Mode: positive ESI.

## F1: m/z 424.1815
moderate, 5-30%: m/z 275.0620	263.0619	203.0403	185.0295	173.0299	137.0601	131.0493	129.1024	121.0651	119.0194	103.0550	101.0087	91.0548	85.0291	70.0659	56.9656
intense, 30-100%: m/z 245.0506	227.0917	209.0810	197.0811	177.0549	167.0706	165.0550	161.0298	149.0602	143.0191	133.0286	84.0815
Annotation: Ion formula C17H30NO11+; adduct and structure open. Energy setting: 27.5.
Peak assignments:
85.0291 C4H5O2+
91.0548 C7H7+
103.0550 C8H7+
121.0651 C8H9O+
131.0493 C9H7O+
133.0286 C8H5O2+
137.0601 C8H9O2+
143.0191 C2H7O7+
149.0602 C9H9O2+
165.0550 C9H9O3+
167.0706 C9H11O3+
173.0299 C3H9O8+
177.0549 C10H9O3+
185.0295 C4H9O8+
197.0811 C10H13O4+
203.0403 C4H11O9+
209.0810 C11H13O4+
227.0917 C11H15O5+
245.0506 C6H13O10+
263.0619 C6H15O11+
275.0620 C7H15O11+

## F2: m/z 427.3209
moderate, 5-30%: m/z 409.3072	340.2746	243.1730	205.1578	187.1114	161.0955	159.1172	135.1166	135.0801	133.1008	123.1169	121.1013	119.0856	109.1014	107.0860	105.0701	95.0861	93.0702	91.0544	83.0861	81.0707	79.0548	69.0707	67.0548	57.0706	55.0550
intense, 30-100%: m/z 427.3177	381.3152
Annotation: Not annotated. Energy setting: 27.5.

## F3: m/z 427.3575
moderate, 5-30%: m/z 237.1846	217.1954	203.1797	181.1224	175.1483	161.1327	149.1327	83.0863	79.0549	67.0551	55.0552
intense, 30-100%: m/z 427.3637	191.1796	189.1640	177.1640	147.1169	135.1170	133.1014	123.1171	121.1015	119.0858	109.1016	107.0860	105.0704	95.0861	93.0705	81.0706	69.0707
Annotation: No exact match. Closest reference: 17(21)-Hopen-6-one, CC(C)C1=C2CCC3(C)C(CCC4C5(C)CCCC(C)(C)C5C(=O)CC43C)C2(C)CC1 ([M+H]+ 425.3778), shifted by +1.9793 (+O -CH2). 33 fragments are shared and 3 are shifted. So [M+H]+ of C29H46O2. Treat the relationship as a lead only. Energy setting: 27.5.
Peak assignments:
55.0552 C4H7+
67.0551 C5H7+
69.0707 C5H9+
79.0549 C6H7+
81.0706 C6H9+
83.0863 C6H11+
93.0705 C7H9+
95.0861 C7H11+
105.0704 C8H9+
107.0860 C8H11+
109.1016 C8H13+
119.0858 C9H11+
121.1015 C9H13+
123.1171 C9H15+
133.1014 C10H13+
135.1170 C10H15+
147.1169 C11H15+
149.1327 C11H17+
161.1327 C12H17+
175.1483 C13H19+
177.1640 C13H21+
181.1224 C11H17O2+
189.1640 C14H21+
191.1796 C14H23+
203.1797 C15H23+
217.1954 C16H25+
237.1846 C15H25O2+

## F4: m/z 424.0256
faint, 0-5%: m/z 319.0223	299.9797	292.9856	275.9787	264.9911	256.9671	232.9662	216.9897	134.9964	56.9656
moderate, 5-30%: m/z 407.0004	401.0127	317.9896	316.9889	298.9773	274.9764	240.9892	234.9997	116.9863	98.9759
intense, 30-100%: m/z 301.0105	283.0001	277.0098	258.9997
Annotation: No confident match or formula. Energy setting: 27.5.

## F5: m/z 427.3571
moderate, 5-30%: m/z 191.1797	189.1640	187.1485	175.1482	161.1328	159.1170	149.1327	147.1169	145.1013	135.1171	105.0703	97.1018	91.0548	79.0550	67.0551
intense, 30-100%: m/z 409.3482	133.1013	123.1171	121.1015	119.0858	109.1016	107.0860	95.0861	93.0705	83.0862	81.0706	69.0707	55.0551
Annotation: No annotation. Energy setting: 27.5.

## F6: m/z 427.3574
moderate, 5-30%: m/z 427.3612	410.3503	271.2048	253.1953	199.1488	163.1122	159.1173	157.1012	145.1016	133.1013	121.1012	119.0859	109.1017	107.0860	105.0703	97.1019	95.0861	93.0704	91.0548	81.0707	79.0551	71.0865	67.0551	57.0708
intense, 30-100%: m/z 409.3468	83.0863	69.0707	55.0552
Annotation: C29H47O2+; most likely C29H46O2 as [M+H]+. No structure assigned. Likely class: Steroids and steroid derivatives. Energy setting: 27.5.
Peak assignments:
55.0552 C4H7+
57.0708 C4H9+
67.0551 C5H7+
69.0707 C5H9+
71.0865 C5H11+
79.0551 C6H7+
81.0707 C6H9+
83.0863 C6H11+
91.0548 C7H7+
93.0704 C7H9+
95.0861 C7H11+
97.1019 C7H13+
105.0703 C8H9+
107.0860 C8H11+
109.1017 C8H13+
119.0859 C9H11+
121.1012 C9H13+
133.1013 C10H13+
145.1016 C11H13+
157.1012 C12H13+
159.1173 C12H15+
163.1122 C11H15O+
199.1488 C15H19+
253.1953 C19H25+
409.3468 C29H45O+ (H2O lost)
427.3612 C29H47O2+ (precursor)
Chance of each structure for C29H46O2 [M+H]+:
6-Hydroxystigmasta-4,22-dien-3-one, CCC(C=CC(C)C1CCC2C3CC(O)C4=CC(=O)CCC4(C)C3CCC12C)C(C)C 0.10
7-Oxostigmasterol, CCC(C=CC(C)C1CCC2C3C(=O)C=C4CC(O)CCC4(C)C3CCC12C)C(C)C 0.10
CCC(C=CC(C)C1CCC2C3CC(=O)C4CC5OC5CC4(C)C3CCC12C)C(C)C 0.07
CCC(C=CC(C)C1CCC2C3CC=C4CC(O)CC(=O)C4(C)C3CCC12C)C(C)C 0.04
none of these 0.69

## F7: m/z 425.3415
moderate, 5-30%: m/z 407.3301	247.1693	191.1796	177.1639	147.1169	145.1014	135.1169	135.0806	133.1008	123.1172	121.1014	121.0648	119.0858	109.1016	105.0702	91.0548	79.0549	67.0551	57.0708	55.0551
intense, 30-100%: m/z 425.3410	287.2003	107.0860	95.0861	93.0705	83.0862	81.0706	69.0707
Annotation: Ion formula C29H45O2+; adduct and structure open. Energy setting: 27.5.
Peak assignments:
55.0551 C4H7+
57.0708 C4H9+
67.0551 C5H7+
69.0707 C5H9+
79.0549 C6H7+
81.0706 C6H9+
83.0862 C6H11+
91.0548 C7H7+
93.0705 C7H9+
95.0861 C7H11+
105.0702 C8H9+
107.0860 C8H11+
109.1016 C8H13+
119.0858 C9H11+
121.0648 C8H9O+
121.1014 C9H13+
123.1172 C9H15+
133.1008 C10H13+
135.0806 C9H11O+
135.1169 C10H15+
145.1014 C11H13+
147.1169 C11H15+
177.1639 C13H21+
191.1796 C14H23+
247.1693 C16H23O2+
287.2003 C19H27O2+
425.3410 C29H45O2+ (precursor)

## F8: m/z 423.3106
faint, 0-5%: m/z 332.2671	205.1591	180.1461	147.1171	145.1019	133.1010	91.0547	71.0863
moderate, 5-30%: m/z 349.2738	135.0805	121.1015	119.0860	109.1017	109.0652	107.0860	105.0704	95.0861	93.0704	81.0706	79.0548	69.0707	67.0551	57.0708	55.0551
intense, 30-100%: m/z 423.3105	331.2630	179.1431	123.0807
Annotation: C25H43O5+; most likely C25H42O5 as [M+H]+. No structure assigned. Energy setting: 27.5.
Peak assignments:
55.0551 C4H7+
57.0708 C4H9+
67.0551 C5H7+
69.0707 C5H9+
71.0863 C5H11+
79.0548 C6H7+
81.0706 C6H9+
91.0547 C7H7+
93.0704 C7H9+
95.0861 C7H11+
105.0704 C8H9+
107.0860 C8H11+
109.0652 C7H9O+
109.1017 C8H13+
119.0860 C9H11+
121.1015 C9H13+
123.0807 C8H11O+
133.1010 C10H13+
135.0805 C9H11O+
145.1019 C11H13+
147.1171 C11H15+
179.1431 C12H19O+
205.1591 C14H21O+
331.2630 C22H35O2+ (C3H8O3 lost)
349.2738 C22H37O3+ (C3H6O2 lost)
423.3105 C25H43O5+ (precursor)
Chance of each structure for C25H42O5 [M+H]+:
CCCCCc1oc(C=CCCCCCCCCC(=O)OCC(O)CO)c(C)c1C (in silico) 0.16
none of these 0.84

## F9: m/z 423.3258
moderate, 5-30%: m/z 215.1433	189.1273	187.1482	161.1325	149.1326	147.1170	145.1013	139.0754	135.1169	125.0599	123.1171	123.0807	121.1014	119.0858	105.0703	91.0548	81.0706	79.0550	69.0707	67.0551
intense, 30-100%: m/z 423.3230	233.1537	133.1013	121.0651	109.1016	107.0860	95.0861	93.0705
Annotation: Ion formula C29H43O2+; adduct and structure open. Energy setting: 27.5.
Peak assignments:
67.0551 C5H7+
69.0707 C5H9+
79.0550 C6H7+
81.0706 C6H9+
91.0548 C7H7+
93.0705 C7H9+
95.0861 C7H11+
105.0703 C8H9+
107.0860 C8H11+
109.1016 C8H13+
119.0858 C9H11+
121.0651 C8H9O+
121.1014 C9H13+
123.0807 C8H11O+
123.1171 C9H15+
125.0599 C7H9O2+
133.1013 C10H13+
135.1169 C10H15+
139.0754 C8H11O2+
145.1013 C11H13+
147.1170 C11H15+
149.1326 C11H17+
161.1325 C12H17+
187.1482 C14H19+
189.1273 C13H17O+
215.1433 C15H19O+
233.1537 C15H21O2+
423.3230 C29H43O2+ (precursor)

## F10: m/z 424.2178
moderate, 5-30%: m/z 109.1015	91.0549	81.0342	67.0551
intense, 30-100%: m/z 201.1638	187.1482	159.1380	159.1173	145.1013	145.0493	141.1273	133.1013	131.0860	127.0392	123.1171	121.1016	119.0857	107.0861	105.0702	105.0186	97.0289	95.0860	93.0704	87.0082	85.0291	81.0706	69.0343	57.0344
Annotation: C18H34NO10+; most likely C18H30O10 as [M+NH4]+. No structure assigned. Energy setting: 27.5.
Peak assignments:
57.0344 C3H5O+
67.0551 C5H7+
69.0343 C4H5O+
81.0342 C5H5O+
81.0706 C6H9+
85.0291 C4H5O2+
87.0082 C3H3O3+
91.0549 C7H7+
93.0704 C7H9+
95.0860 C7H11+
97.0289 C5H5O2+
105.0186 C3H5O4+
105.0702 C8H9+
107.0861 C8H11+
109.1015 C8H13+
119.0857 C9H11+
121.1016 C9H13+
123.1171 C9H15+
127.0392 C6H7O3+
131.0860 C10H11+
133.1013 C10H13+
141.1273 C9H17O+
145.0493 C6H9O4+
145.1013 C11H13+
159.1173 C12H15+
159.1380 C9H19O2+
187.1482 C14H19+
201.1638 C15H21+

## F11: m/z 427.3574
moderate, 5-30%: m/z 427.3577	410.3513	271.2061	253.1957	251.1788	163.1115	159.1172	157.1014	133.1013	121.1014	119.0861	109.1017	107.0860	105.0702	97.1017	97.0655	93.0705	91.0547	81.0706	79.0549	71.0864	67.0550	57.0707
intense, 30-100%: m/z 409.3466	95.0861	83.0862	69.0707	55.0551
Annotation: C29H47O2+; most likely C29H46O2 as [M+H]+. No structure assigned. Likely class: Steroids and steroid derivatives. Energy setting: 27.5.
Peak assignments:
55.0551 C4H7+
57.0707 C4H9+
67.0550 C5H7+
69.0707 C5H9+
71.0864 C5H11+
79.0549 C6H7+
81.0706 C6H9+
83.0862 C6H11+
91.0547 C7H7+
93.0705 C7H9+
95.0861 C7H11+
97.0655 C6H9O+
97.1017 C7H13+
105.0702 C8H9+
107.0860 C8H11+
109.1017 C8H13+
119.0861 C9H11+
121.1014 C9H13+
133.1013 C10H13+
157.1014 C12H13+
159.1172 C12H15+
163.1115 C11H15O+
253.1957 C19H25+
271.2061 C19H27O+
409.3466 C29H45O+ (H2O lost)
427.3577 C29H47O2+ (precursor)
Chance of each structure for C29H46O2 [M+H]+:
6-Hydroxystigmasta-4,22-dien-3-one, CCC(C=CC(C)C1CCC2C3CC(O)C4=CC(=O)CCC4(C)C3CCC12C)C(C)C 0.10
7-Oxostigmasterol, CCC(C=CC(C)C1CCC2C3C(=O)C=C4CC(O)CCC4(C)C3CCC12C)C(C)C 0.10
CCC(C=CC(C)C1CCC2C3CC(=O)C4CC5OC5CC4(C)C3CCC12C)C(C)C 0.07
CCC(C=CC(C)C1CCC2C3CC=C4CC(O)CC(=O)C4(C)C3CCC12C)C(C)C 0.04
none of these 0.69

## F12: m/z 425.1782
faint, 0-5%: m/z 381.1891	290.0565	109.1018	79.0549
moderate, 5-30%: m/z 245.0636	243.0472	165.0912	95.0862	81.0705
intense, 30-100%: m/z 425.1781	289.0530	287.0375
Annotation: C19H30NaO9+; most likely C19H30O9 as [M+Na]+. No structure assigned. Energy setting: 27.5.
Peak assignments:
81.0705 C6H9+
95.0862 C7H11+
165.0912 C10H13O2+
243.0472 C8H12NaO7+
245.0636 C8H14NaO7+
287.0375 C9H12NaO9+
289.0530 C9H14NaO9+
381.1891 C18H30NaO7+ (CO2 lost)
425.1781 C19H30NaO9+ (precursor)
Chance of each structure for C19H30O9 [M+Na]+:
C=CC(C)(CCC=C(C)C)OC1OC(COC(=O)CC(=O)O)C(O)C(O)C1O 0.49
CC(C)=CCCC(C)=CCOC1OC(COC(=O)CC(=O)O)C(O)C(O)C1O 0.18
none of these 0.33

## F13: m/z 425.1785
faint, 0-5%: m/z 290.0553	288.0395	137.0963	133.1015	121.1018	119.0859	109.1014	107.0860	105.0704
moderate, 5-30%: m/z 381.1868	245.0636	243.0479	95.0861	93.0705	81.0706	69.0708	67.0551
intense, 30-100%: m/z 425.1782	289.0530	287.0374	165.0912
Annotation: C19H30NaO9+; most likely C19H30O9 as [M+Na]+. No structure assigned. Energy setting: 27.5.
Peak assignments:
67.0551 C5H7+
69.0708 C5H9+
81.0706 C6H9+
93.0705 C7H9+
95.0861 C7H11+
105.0704 C8H9+
107.0860 C8H11+
109.1014 C8H13+
119.0859 C9H11+
121.1018 C9H13+
165.0912 C10H13O2+
243.0479 C8H12NaO7+
245.0636 C8H14NaO7+
287.0374 C9H12NaO9+
289.0530 C9H14NaO9+
425.1782 C19H30NaO9+ (precursor)
Chance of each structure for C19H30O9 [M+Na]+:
C=CC(C)(CCC=C(C)C)OC1OC(COC(=O)CC(=O)O)C(O)C(O)C1O 0.49
CC(C)=CCCC(C)=CCOC1OC(COC(=O)CC(=O)O)C(O)C(O)C1O 0.18
none of these 0.33

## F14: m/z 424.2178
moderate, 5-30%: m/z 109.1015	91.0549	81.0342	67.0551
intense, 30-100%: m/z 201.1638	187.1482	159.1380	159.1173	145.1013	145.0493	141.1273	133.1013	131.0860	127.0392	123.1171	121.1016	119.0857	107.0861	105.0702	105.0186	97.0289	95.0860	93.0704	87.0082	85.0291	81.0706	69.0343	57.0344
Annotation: C18H34NO10+; most likely C18H30O10 as [M+NH4]+. No structure assigned. Energy setting: 27.5.
Peak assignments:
57.0344 C3H5O+
67.0551 C5H7+
69.0343 C4H5O+
81.0342 C5H5O+
81.0706 C6H9+
85.0291 C4H5O2+
87.0082 C3H3O3+
91.0549 C7H7+
93.0704 C7H9+
95.0860 C7H11+
97.0289 C5H5O2+
105.0186 C3H5O4+
105.0702 C8H9+
107.0861 C8H11+
109.1015 C8H13+
119.0857 C9H11+
121.1016 C9H13+
123.1171 C9H15+
127.0392 C6H7O3+
131.0860 C10H11+
133.1013 C10H13+
141.1273 C9H17O+
145.0493 C6H9O4+
145.1013 C11H13+
159.1173 C12H15+
159.1380 C9H19O2+
187.1482 C14H19+
201.1638 C15H21+

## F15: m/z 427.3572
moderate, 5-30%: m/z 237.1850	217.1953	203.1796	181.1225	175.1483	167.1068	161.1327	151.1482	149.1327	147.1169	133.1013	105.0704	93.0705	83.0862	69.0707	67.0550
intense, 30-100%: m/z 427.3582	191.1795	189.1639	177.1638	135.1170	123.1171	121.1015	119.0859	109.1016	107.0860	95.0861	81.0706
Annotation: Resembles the [M+H]+ spectrum of 17(21)-Hopen-6-one (CC(C)C1=C2CCC3(C)C(CCC4C5(C)CCCC(C)(C)C5C(=O)CC43C)C2(C)CC1, m/z 425.3778); the precursor differs by +O -CH2. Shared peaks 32, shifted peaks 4. That gives C29H46O2 ([M+H]+). The link is tentative. Energy setting: 27.5.
Peak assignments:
67.0550 C5H7+
69.0707 C5H9+
81.0706 C6H9+
83.0862 C6H11+
93.0705 C7H9+
95.0861 C7H11+
105.0704 C8H9+
107.0860 C8H11+
109.1016 C8H13+
119.0859 C9H11+
121.1015 C9H13+
123.1171 C9H15+
133.1013 C10H13+
135.1170 C10H15+
147.1169 C11H15+
149.1327 C11H17+
161.1327 C12H17+
167.1068 C10H15O2+
175.1483 C13H19+
177.1638 C13H21+
181.1225 C11H17O2+
189.1639 C14H21+
191.1795 C14H23+
203.1796 C15H23+
217.1953 C16H25+
237.1850 C15H25O2+
427.3582 C29H47O2+ (precursor)

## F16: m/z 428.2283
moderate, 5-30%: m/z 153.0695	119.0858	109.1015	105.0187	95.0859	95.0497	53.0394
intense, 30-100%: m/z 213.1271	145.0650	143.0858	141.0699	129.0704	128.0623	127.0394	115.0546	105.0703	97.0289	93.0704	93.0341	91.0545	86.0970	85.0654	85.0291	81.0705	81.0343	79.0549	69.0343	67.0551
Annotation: Ion formula C21H34NO8+; adduct and structure open. Energy setting: 27.5.
Peak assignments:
53.0394 C4H5+
67.0551 C5H7+
69.0343 C4H5O+
79.0549 C6H7+
81.0343 C5H5O+
81.0705 C6H9+
85.0291 C4H5O2+
85.0654 C5H9O+
91.0545 C7H7+
93.0341 C6H5O+
93.0704 C7H9+
95.0497 C6H7O+
95.0859 C7H11+
97.0289 C5H5O2+
105.0187 C3H5O4+
105.0703 C8H9+
109.1015 C8H13+
115.0546 C9H7+
119.0858 C9H11+
127.0394 C6H7O3+
128.0623 C10H8+•
129.0704 C10H9+
141.0699 C11H9+
143.0858 C11H11+
145.0650 C10H9O+
153.0695 C12H9+
213.1271 C15H17O+

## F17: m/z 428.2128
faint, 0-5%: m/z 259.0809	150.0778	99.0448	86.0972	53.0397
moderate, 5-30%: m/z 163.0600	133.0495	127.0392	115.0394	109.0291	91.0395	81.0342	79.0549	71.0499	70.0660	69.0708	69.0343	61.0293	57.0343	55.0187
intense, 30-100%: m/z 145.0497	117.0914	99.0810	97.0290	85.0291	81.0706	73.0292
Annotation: C17H34NO11+; most likely C17H30O11 as [M+NH4]+. No structure assigned. Energy setting: 27.5.
Peak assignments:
55.0187 C3H3O+
57.0343 C3H5O+
61.0293 C2H5O2+
69.0343 C4H5O+
69.0708 C5H9+
71.0499 C4H7O+
73.0292 C3H5O2+
79.0549 C6H7+
81.0342 C5H5O+
81.0706 C6H9+
85.0291 C4H5O2+
91.0395 C3H7O3+
97.0290 C5H5O2+
99.0448 C5H7O2+
99.0810 C6H11O+
109.0291 C6H5O2+
115.0394 C5H7O3+
117.0914 C6H13O2+
127.0392 C6H7O3+
133.0495 C5H9O4+
145.0497 C6H9O4+
163.0600 C6H11O5+

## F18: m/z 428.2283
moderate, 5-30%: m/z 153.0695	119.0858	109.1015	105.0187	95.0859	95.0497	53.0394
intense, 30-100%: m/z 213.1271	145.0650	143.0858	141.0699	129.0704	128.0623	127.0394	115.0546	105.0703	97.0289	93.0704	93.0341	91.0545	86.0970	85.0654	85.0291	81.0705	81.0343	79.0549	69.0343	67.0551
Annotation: Ion formula C21H34NO8+; adduct and structure open. Energy setting: 27.5.
Peak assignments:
53.0394 C4H5+
67.0551 C5H7+
69.0343 C4H5O+
79.0549 C6H7+
81.0343 C5H5O+
81.0705 C6H9+
85.0291 C4H5O2+
85.0654 C5H9O+
91.0545 C7H7+
93.0341 C6H5O+
93.0704 C7H9+
95.0497 C6H7O+
95.0859 C7H11+
97.0289 C5H5O2+
105.0187 C3H5O4+
105.0703 C8H9+
109.1015 C8H13+
115.0546 C9H7+
119.0858 C9H11+
127.0394 C6H7O3+
128.0623 C10H8+•
129.0704 C10H9+
141.0699 C11H9+
143.0858 C11H11+
145.0650 C10H9O+
153.0695 C12H9+
213.1271 C15H17O+

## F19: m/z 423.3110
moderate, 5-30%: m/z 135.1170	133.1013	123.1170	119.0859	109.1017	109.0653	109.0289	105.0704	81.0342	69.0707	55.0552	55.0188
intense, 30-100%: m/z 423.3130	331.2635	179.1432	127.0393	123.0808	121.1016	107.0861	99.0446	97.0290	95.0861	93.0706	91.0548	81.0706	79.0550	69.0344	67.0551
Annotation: Ion formula C25H43O5+; adduct and structure open. Energy setting: 27.5.
Peak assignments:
55.0188 C3H3O+
55.0552 C4H7+
67.0551 C5H7+
69.0344 C4H5O+
69.0707 C5H9+
79.0550 C6H7+
81.0342 C5H5O+
81.0706 C6H9+
91.0548 C7H7+
93.0706 C7H9+
95.0861 C7H11+
97.0290 C5H5O2+
99.0446 C5H7O2+
105.0704 C8H9+
107.0861 C8H11+
109.0289 C6H5O2+
109.0653 C7H9O+
109.1017 C8H13+
119.0859 C9H11+
121.1016 C9H13+
123.0808 C8H11O+
123.1170 C9H15+
127.0393 C6H7O3+
133.1013 C10H13+
135.1170 C10H15+
179.1432 C12H19O+
331.2635 C22H35O2+ (C3H8O3 lost)
423.3130 C25H43O5+ (precursor)

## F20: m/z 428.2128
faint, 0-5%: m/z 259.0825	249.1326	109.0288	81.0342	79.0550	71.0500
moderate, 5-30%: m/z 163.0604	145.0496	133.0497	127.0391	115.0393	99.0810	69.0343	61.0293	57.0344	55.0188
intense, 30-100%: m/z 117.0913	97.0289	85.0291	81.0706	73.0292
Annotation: C17H34NO11+; most likely C17H30O11 as [M+NH4]+. No structure assigned. Energy setting: 27.5.
Peak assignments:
55.0188 C3H3O+
57.0344 C3H5O+
61.0293 C2H5O2+
69.0343 C4H5O+
73.0292 C3H5O2+
79.0550 C6H7+
81.0342 C5H5O+
81.0706 C6H9+
85.0291 C4H5O2+
97.0289 C5H5O2+
99.0810 C6H11O+
115.0393 C5H7O3+
117.0913 C6H13O2+
127.0391 C6H7O3+
133.0497 C5H9O4+
145.0496 C6H9O4+
163.0604 C6H11O5+

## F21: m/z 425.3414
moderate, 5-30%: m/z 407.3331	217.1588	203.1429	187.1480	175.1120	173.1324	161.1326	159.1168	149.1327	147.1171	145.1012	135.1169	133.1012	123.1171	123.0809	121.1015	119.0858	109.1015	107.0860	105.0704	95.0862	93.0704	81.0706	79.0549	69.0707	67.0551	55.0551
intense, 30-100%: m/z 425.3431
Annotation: Ion formula C29H45O2+; adduct and structure open. Energy setting: 27.5.
Peak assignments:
55.0551 C4H7+
67.0551 C5H7+
69.0707 C5H9+
79.0549 C6H7+
81.0706 C6H9+
93.0704 C7H9+
95.0862 C7H11+
105.0704 C8H9+
107.0860 C8H11+
109.1015 C8H13+
119.0858 C9H11+
121.1015 C9H13+
123.0809 C8H11O+
123.1171 C9H15+
133.1012 C10H13+
135.1169 C10H15+
145.1012 C11H13+
147.1171 C11H15+
149.1327 C11H17+
159.1168 C12H15+
161.1326 C12H17+
173.1324 C13H17+
175.1120 C12H15O+
187.1480 C14H19+
203.1429 C14H19O+
217.1588 C15H21O+
407.3331 C29H43O+ (H2O lost)
425.3431 C29H45O2+ (precursor)

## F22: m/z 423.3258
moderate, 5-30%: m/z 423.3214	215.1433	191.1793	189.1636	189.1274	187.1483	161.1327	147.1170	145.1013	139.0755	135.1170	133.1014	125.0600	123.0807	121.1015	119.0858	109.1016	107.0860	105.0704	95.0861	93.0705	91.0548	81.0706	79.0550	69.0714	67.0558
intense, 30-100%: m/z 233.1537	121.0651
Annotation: Ion formula C29H43O2+; adduct and structure open. Energy setting: 27.5.
Peak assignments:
79.0550 C6H7+
81.0706 C6H9+
91.0548 C7H7+
93.0705 C7H9+
95.0861 C7H11+
105.0704 C8H9+
107.0860 C8H11+
109.1016 C8H13+
119.0858 C9H11+
121.0651 C8H9O+
121.1015 C9H13+
123.0807 C8H11O+
125.0600 C7H9O2+
133.1014 C10H13+
135.1170 C10H15+
139.0755 C8H11O2+
145.1013 C11H13+
147.1170 C11H15+
161.1327 C12H17+
187.1483 C14H19+
189.1274 C13H17O+
189.1636 C14H21+
191.1793 C14H23+
215.1433 C15H19O+
233.1537 C15H21O2+

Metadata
Organism listed for the study: Platycodon grandiflorus
Instrument: Q Exactive
Dataset: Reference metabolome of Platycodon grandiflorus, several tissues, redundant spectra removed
